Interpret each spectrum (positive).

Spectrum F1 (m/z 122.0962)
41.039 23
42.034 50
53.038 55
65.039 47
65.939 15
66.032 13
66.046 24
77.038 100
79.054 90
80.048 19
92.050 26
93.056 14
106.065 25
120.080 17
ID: Peaks explained: 79.054 C6H7+, 77.038 C6H5+, 53.038 C4H5+. Ion formula C8H12N+; adduct and structure open. Confidence 1.00. Eluted at 12.5 min.

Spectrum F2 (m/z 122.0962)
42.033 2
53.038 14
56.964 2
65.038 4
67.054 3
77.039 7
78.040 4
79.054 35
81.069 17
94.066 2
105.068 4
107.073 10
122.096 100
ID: Assigned ions: 81.069 C6H9+, 79.054 C6H7+, 77.039 C6H5+, 67.054 C5H7+, 65.038 C5H5+, 53.038 C4H5+. Ion formula C8H12N+; adduct and structure open. Confidence 1.00. Eluted at 12.5 min.

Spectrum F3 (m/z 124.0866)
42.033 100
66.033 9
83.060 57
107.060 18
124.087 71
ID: Fragments: 107.060 C6H7N2+, 83.060 C4H7N2+, 66.033 C4H4N+, 42.033 C2H4N+. Ion formula C6H10N3+; adduct and structure open. Confidence 1.00. Eluted at 12.5 min.

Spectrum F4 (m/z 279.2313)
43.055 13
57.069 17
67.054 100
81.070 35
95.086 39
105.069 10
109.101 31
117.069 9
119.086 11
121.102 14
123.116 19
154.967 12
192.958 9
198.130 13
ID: Main product ions: 95.086 C7H11+, 81.070 C6H9+, 67.054 C5H7+. Ion formula C18H31O2+; adduct and structure open. Confidence 1.00. Eluted at 12.4 min.

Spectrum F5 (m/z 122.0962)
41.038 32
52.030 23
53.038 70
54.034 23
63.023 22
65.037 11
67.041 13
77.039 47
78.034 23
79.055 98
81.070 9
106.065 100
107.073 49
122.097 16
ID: Fragments: 106.065 C7H8N+, 79.055 C6H7+. Ion formula C8H12N+; adduct and structure open. Confidence 1.00. Eluted at 12.4 min.

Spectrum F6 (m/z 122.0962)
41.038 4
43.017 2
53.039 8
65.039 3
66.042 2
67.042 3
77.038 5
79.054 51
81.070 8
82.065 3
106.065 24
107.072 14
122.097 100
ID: Assigned ions: 106.065 C7H8N+, 81.070 C6H9+, 79.054 C6H7+, 53.039 C4H5+. Likely formula C8H11N ([M+H]+, ion C8H12N+). Likely class: Pyridines and derivatives. Confidence 0.98. Eluted at 12.4 min.
Ranked candidates for C8H11N [M+H]+: 48% 2,4,6-Trimethylpyridine, Cc1cc(C)nc(C)c1; 6% 2,3,6-trimethylpyridine, Cc1ccc(C)c(C)n1; 46% none of these

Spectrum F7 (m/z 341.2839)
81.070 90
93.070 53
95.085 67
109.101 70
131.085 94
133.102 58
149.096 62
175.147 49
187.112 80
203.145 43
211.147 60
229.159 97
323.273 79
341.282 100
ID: Fragments: 229.159 C16H21O+, 131.085 C10H11+. Ion formula probably C24H37O+. Confidence 0.78. Eluted at 12.4 min.

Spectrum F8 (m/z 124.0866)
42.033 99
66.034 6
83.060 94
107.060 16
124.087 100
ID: Fragment formulas: 107.060 C6H7N2+, 83.060 C4H7N2+, 66.034 C4H4N+, 42.033 C2H4N+. Ion formula C6H10N3+; adduct and structure open. Confidence 1.00. Eluted at 12.5 min.

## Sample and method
Sample origin: Aspergillus section Flavi
Acquired on: Agilent Quadrupole Time-of-Flight LC/MS
Preparation in this study: Three-point inoculation on CYA, 7 days at 25 C in the dark; plugs extracted with isopropanol:ethyl acetate (1:3) with 1% formic acid, sonicated, dried, redissolved in methanol; Agilent QTOF LC-MS/MS, positive ESI.
Study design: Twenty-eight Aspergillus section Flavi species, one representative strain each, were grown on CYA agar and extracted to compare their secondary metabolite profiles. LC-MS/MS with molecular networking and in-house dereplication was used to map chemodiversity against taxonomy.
Material: agar culture plugs
Extract: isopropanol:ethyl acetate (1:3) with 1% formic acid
Time: 7 days
Medium: Czapek yeast agar (CYA)
Title: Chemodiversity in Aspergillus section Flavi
